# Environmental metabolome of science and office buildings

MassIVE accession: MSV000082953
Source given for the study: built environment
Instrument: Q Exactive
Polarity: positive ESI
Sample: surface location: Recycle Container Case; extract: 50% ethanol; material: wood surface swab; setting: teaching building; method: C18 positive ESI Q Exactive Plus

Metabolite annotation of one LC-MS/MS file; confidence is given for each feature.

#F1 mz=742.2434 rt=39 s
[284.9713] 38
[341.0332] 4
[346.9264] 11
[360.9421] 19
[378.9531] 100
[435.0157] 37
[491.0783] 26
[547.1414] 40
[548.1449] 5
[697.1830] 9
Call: No annotation.

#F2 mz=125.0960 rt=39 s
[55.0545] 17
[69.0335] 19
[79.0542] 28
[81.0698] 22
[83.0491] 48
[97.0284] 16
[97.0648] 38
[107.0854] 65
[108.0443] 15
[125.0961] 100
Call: Main product ions: 107.0854 C8H11+, 97.0648 C6H9O+, 83.0491 C5H7O+, 81.0698 C6H9+, 79.0542 C6H7+, 69.0335 C4H5O+. Composition C8H13O+; not identified further. Possibly formed in the source. Confidence 1.00.

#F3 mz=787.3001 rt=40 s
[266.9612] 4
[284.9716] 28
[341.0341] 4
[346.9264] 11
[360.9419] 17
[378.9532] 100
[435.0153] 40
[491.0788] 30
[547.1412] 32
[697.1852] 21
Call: No confident match or formula.
